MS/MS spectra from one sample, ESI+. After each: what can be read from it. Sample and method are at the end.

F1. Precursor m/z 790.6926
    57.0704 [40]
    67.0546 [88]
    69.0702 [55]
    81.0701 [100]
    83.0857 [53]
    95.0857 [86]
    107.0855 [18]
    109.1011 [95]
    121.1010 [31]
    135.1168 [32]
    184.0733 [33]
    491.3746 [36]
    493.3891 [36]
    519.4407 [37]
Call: [M+NH4]+ of TG 46:3, C49H88O6 (rule-based lipid annotation). It comes off at 179 s.
Assigned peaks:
  57.0704 C4H9+
  67.0546 C5H7+
  69.0702 C5H9+
  81.0701 C6H9+
  83.0857 C6H11+
  95.0857 C7H11+
  107.0855 C8H11+
  109.1011 C8H13+
  121.1010 C9H13+
  135.1168 C10H15+
  491.3746 C30H51O5+
  493.3891 C30H53O5+
  519.4407 C33H59O4+

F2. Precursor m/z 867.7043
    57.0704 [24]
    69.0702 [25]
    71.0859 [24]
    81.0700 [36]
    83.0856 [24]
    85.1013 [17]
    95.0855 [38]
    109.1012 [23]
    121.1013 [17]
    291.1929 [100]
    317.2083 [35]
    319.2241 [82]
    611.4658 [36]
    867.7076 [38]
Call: Likely formula C53H96O7 ([M+Na]+, ion C53H96NaO7+). (p = 0.92). It comes off at 223 s.
Assigned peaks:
  57.0704 C4H9+
  69.0702 C5H9+
  71.0859 C5H11+
  81.0700 C6H9+
  83.0856 C6H11+
  85.1013 C6H13+
  95.0855 C7H11+
  109.1012 C8H13+
  121.1013 C9H13+
  291.1929 C16H28NaO3+
  317.2083 C18H30NaO3+
  319.2241 C18H32NaO3+
  611.4658 C37H64NaO5+
  867.7076 precursor

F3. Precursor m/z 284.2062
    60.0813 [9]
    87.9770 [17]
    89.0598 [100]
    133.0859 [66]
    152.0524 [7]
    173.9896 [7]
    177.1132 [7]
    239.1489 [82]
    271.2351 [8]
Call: Likely formula C12H26O6 ([M+NH4]+, ion C12H30NO6+). Class: Organooxygen compounds. (p = 0.90). It comes off at 825 s.
Structure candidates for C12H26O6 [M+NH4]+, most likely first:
  0.33 3,6,9,12,15-Pentaoxaheptadecan-1-ol, CCOCCOCCOCCOCCOCCO
  0.67 none of these
Assigned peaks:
  89.0598 C4H9O2+
  133.0859 C6H13O3+
  239.1489 C10H23O6+

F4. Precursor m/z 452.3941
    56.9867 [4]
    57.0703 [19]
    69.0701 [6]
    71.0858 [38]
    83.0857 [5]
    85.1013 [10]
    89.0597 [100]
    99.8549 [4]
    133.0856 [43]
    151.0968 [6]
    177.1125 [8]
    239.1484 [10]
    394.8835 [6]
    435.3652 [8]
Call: Likely formula C24H50O6 ([M+NH4]+, ion C24H54NO6+). Class: Organooxygen compounds. (p = 0.98). It comes off at 647 s.
Structure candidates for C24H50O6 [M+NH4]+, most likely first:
  0.54 CCCCCCCCCCCCCCOCCOCCOCCOCCOCCO
  0.46 none of these
Assigned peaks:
  57.0703 C4H9+
  69.0701 C5H9+
  71.0858 C5H11+
  83.0857 C6H11+
  85.1013 C6H13+
  151.0968 C6H15O4+
  239.1484 C10H23O6+

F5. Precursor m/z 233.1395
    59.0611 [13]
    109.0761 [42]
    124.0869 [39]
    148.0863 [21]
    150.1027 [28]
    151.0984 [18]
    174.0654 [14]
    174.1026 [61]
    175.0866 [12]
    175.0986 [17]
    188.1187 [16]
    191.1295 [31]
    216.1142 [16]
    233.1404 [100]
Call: Tentative composition C12H17N4O+. (p = 0.78). It comes off at 830 s.
Assigned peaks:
  59.0611 C2H7N2+
  109.0761 C6H9N2+
  124.0869 C6H10N3+
  148.0863 C8H10N3+
  150.1027 C8H12N3+
  151.0984 C7H11N4+
  174.0654 C9H8N3O+
  174.1026 C10H12N3+
  175.0866 C10H11N2O+
  175.0986 C9H11N4+
  188.1187 C11H14N3+
  191.1295 C10H15N4+
  216.1142 C12H14N3O+
  233.1404 precursor

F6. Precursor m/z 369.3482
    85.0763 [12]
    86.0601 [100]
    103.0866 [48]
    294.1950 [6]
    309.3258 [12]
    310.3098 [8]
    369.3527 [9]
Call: Likely formula C22H44N2O2 ([M+H]+, ion C22H45N2O2+). (p = 0.98). It comes off at 169 s.
Structure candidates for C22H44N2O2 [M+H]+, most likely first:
  0.17 CCCCCCCCCCCCCCCCCC(=O)NCCNC(C)=O (in silico)
  0.83 none of these
Assigned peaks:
  85.0763 C4H9N2+
  86.0601 C4H8NO+
  103.0866 C4H11N2O+
  309.3258 C20H41N2+
  310.3098 C20H40NO+

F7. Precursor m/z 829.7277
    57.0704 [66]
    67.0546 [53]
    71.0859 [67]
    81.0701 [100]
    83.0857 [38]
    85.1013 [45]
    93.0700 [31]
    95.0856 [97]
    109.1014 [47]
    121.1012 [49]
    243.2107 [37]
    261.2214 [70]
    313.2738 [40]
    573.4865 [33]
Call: Likely formula C53H96O6 ([M+H]+, ion C53H97O6+). Class: Glycerolipids. (p = 0.98). It comes off at 193 s.
Assigned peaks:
  57.0704 C4H9+
  67.0546 C5H7+
  71.0859 C5H11+
  81.0701 C6H9+
  83.0857 C6H11+
  85.1013 C6H13+
  93.0700 C7H9+
  95.0856 C7H11+
  109.1014 C8H13+
  121.1012 C9H13+
  243.2107 C18H27+
  261.2214 C18H29O+
  313.2738 C19H37O3+
  573.4865 C37H65O4+

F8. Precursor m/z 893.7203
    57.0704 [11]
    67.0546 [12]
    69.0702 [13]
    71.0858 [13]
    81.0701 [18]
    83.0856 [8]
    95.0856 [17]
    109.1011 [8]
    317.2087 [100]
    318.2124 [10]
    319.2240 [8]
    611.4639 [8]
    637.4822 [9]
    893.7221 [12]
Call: Tentative composition C55H98NaO7+. It comes off at 326 s.
Assigned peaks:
  57.0704 C4H9+
  67.0546 C5H7+
  69.0702 C5H9+
  71.0858 C5H11+
  81.0701 C6H9+
  83.0856 C6H11+
  95.0856 C7H11+
  109.1011 C8H13+
  317.2087 C18H30NaO3+
  319.2240 C18H32NaO3+
  637.4822 C39H66NaO5+
  893.7221 precursor

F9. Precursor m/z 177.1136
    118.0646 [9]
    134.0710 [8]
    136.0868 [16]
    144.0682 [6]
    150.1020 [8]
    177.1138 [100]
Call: Composition C9H13N4+; not identified further. (p = 0.98). It comes off at 257 s.
Assigned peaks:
  118.0646 C8H8N+
  134.0710 C7H8N3+
  136.0868 C7H10N3+
  144.0682 C9H8N2+•
  150.1020 C8H12N3+
  177.1138 precursor

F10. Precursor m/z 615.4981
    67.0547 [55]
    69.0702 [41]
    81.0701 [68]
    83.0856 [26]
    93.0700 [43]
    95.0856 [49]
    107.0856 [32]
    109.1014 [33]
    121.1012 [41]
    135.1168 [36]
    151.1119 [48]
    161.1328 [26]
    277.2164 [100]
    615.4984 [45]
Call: The ion is best explained as C39H67O5+. It comes off at 673 s.
Assigned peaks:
  67.0547 C5H7+
  69.0702 C5H9+
  81.0701 C6H9+
  83.0856 C6H11+
  93.0700 C7H9+
  95.0856 C7H11+
  107.0856 C8H11+
  109.1014 C8H13+
  121.1012 C9H13+
  135.1168 C10H15+
  151.1119 C10H15O+
  161.1328 C12H17+
  277.2164 C18H29O2+
  615.4984 precursor

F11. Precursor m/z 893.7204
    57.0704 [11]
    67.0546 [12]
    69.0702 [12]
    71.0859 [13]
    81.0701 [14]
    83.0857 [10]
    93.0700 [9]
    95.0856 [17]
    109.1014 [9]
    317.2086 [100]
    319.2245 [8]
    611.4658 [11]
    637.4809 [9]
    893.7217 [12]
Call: Tentative composition C55H98NaO7+. It comes off at 296 s.
Assigned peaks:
  57.0704 C4H9+
  67.0546 C5H7+
  69.0702 C5H9+
  71.0859 C5H11+
  81.0701 C6H9+
  83.0857 C6H11+
  93.0700 C7H9+
  95.0856 C7H11+
  109.1014 C8H13+
  317.2086 C18H30NaO3+
  319.2245 C18H32NaO3+
  637.4809 C39H66NaO5+
  893.7217 precursor

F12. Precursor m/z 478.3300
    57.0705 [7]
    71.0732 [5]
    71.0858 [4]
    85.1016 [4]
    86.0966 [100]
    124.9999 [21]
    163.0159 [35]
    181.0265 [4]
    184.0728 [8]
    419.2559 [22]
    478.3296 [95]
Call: [M+H-H2O]+ of LPC 16:0, C24H50NO7P. (p = 0.95). It comes off at 355 s.
Assigned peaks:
  57.0705 C4H9+
  71.0858 C5H11+
  85.1016 C6H13+
  86.0966 C5H12N+
  124.9999 C2H6O4P+
  163.0159 C5H8O4P+
  184.0728 C5H15NO4P+
  419.2559 C21H40O6P+
  478.3296 precursor

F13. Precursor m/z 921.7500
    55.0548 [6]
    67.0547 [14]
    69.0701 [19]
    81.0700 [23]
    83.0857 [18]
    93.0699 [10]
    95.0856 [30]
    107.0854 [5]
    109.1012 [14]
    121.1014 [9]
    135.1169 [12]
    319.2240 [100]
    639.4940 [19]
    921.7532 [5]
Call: Tentative composition C57H102NaO7+. It comes off at 817 s.
Assigned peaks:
  55.0548 C4H7+
  67.0547 C5H7+
  69.0701 C5H9+
  81.0700 C6H9+
  83.0857 C6H11+
  93.0699 C7H9+
  95.0856 C7H11+
  107.0854 C8H11+
  109.1012 C8H13+
  121.1014 C9H13+
  135.1169 C10H15+
  319.2240 C18H32NaO3+
  639.4940 C39H68NaO5+
  921.7532 precursor

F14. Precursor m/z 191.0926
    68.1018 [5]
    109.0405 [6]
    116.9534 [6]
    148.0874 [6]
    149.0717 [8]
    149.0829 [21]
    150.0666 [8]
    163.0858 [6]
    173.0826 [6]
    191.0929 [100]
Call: Composition C9H11N4O+; not identified further. (p = 1.00). It comes off at 180 s.
Assigned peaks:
  109.0405 C5H5N2O+
  148.0874 C8H10N3+
  149.0717 C8H9N2O+
  149.0829 C7H9N4+
  150.0666 C7H8N3O+
  173.0826 C9H9N4+
  191.0929 precursor

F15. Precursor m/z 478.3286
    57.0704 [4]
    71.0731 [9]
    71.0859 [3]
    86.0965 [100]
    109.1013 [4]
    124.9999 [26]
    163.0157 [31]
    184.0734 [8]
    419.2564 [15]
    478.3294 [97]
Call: [M+H-H2O]+ of LPC 16:0, C24H50NO7P. (p = 0.95). It comes off at 836 s.
Assigned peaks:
  86.0965 C5H12N+
  124.9999 C2H6O4P+
  163.0157 C5H8O4P+
  184.0734 C5H15NO4P+
  419.2564 C21H40O6P+
  478.3294 precursor

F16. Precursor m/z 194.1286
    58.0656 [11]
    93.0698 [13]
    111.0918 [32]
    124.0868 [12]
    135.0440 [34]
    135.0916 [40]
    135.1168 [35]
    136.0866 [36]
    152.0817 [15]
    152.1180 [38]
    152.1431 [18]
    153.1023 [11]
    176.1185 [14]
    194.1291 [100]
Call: Likely formula C10H15N3O ([M+H]+, ion C10H16N3O+). (p = 0.83). It comes off at 829 s.
Assigned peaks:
  58.0656 C3H8N+
  93.0698 C7H9+
  111.0918 C6H11N2+
  124.0868 C6H10N3+
  135.0916 C8H11N2+
  136.0866 C7H10N3+
  152.0817 C7H10N3O+
  152.1180 C8H14N3+
  153.1023 C8H13N2O+
  176.1185 C10H14N3+
  194.1291 precursor

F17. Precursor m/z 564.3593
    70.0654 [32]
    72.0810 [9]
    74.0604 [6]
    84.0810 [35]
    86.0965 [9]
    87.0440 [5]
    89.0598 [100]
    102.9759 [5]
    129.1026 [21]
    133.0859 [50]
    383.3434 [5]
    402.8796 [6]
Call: Composition C24H54NO13+; not identified further. Class: Organooxygen compounds. (p = 1.00). It comes off at 117 s.
Assigned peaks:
  87.0440 C4H7O2+
  89.0598 C4H9O2+
  133.0859 C6H13O3+

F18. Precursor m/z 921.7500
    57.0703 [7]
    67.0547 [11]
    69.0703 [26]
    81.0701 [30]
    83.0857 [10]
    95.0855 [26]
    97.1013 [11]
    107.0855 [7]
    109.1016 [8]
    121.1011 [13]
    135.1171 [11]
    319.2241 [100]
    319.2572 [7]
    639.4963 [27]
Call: Tentative composition C57H102NaO7+. It comes off at 787 s.
Assigned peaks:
  57.0703 C4H9+
  67.0547 C5H7+
  69.0703 C5H9+
  81.0701 C6H9+
  83.0857 C6H11+
  95.0855 C7H11+
  97.1013 C7H13+
  107.0855 C8H11+
  109.1016 C8H13+
  121.1011 C9H13+
  135.1171 C10H15+
  319.2241 C18H32NaO3+

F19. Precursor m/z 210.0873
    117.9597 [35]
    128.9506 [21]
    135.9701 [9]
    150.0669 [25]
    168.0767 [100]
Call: Composition C9H12N3O3+; not identified further. (p = 0.99). It comes off at 665 s.
Assigned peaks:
  150.0669 C7H8N3O+
  168.0767 C7H10N3O2+

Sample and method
MS platform: Q Exactive
This injection: run type: blank
Data set: ABX 3D Mouse Plates 22-28
Keywords: 3DMouse
Repository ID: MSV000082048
